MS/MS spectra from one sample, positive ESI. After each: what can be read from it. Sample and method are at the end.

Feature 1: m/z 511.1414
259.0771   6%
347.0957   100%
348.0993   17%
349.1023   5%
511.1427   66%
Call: C21H28NaO13+; most likely C21H28O13 as [M+Na]+. No structure assigned. Estimated probability 0.98. Retention time: 100 s.
Assigned peaks: m/z 511.1427 C21H28NaO13+ precursor; m/z 347.0957 C12H20NaO10+

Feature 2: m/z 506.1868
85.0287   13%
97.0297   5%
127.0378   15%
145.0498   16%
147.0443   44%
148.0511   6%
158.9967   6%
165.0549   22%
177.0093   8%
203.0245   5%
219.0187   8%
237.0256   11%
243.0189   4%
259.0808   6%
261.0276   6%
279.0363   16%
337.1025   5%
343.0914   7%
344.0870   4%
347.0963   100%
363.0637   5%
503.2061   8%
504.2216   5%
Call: C21H32NO13+; most likely C21H28O13 as [M+NH4]+. No structure assigned. Estimated probability 0.95. Retention time: 110 s.
Assigned peaks: m/z 347.0963 C14H19O10+; m/z 259.0808 C11H15O7+; m/z 165.0549 C9H9O3+; m/z 147.0443 C9H7O2+; m/z 145.0498 C6H9O4+; m/z 85.0287 C4H5O2+

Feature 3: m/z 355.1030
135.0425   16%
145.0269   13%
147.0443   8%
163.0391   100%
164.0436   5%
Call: Best ion formula, uncertain: C16H19O9+. Another ion of the same compound would help confirm this. Estimated probability 0.77. Retention time: 122 s.
Assigned peaks: m/z 163.0391 C9H7O3+; m/z 147.0443 C9H7O2+

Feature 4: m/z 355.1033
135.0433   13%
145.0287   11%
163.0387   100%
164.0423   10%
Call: [M+H]+ of Chlorogenic Acid (C16H18O9); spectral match. O=C(C=Cc1ccc(O)c(O)c1)OC1CC(O)(C(=O)O)CC(O)C1O The isomer Cryptochlorogenic acid (O=C(C=Cc1ccc(O)c(O)c1)OC1C(O)CC(O)(C(=O)O)CC1O) fits about as well. (Organic oxygen compounds / Organooxygen compounds). Retention time: 123 s.
Assigned peaks: m/z 163.0387 C9H7O3+; m/z 145.0287 C9H5O2+; m/z 135.0433 C8H7O2+

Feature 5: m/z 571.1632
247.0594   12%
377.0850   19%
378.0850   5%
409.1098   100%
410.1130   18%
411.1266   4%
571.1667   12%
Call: C23H32NaO15+; most likely C23H32O15 as [M+Na]+. No structure assigned. Estimated probability 0.93. Retention time: 138 s.
Assigned peaks: m/z 571.1667 C23H32NaO15+ precursor; m/z 411.1266 C17H24NaO10+; m/z 409.1098 C17H22NaO10+; m/z 377.0850 C16H18NaO9+; m/z 247.0594 C13H11O5+
Candidates for C23H32O15 [M+Na]+, with the chance of each: Sibiricose A1, COc1cc(C=CC(=O)OCC2OC(OC3(CO)OC(CO)C(O)C3O)C(O)C(O)C2O)cc(OC)c1O (0.07); COC(=O)C1=COC(OC2OC(CO)C(O)C(O)C2O)C2C(COC3OC(CO)C(O)C(O)C3O)=CC=C12 (in silico) (0.03); something else (0.90)

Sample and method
Source given for the study: food metagenome
MS platform: maXis
Method: dilution 1x
Material: ground cherry
Dataset: GFOP - subsets - Qemistree
Tags: food, global foodomics
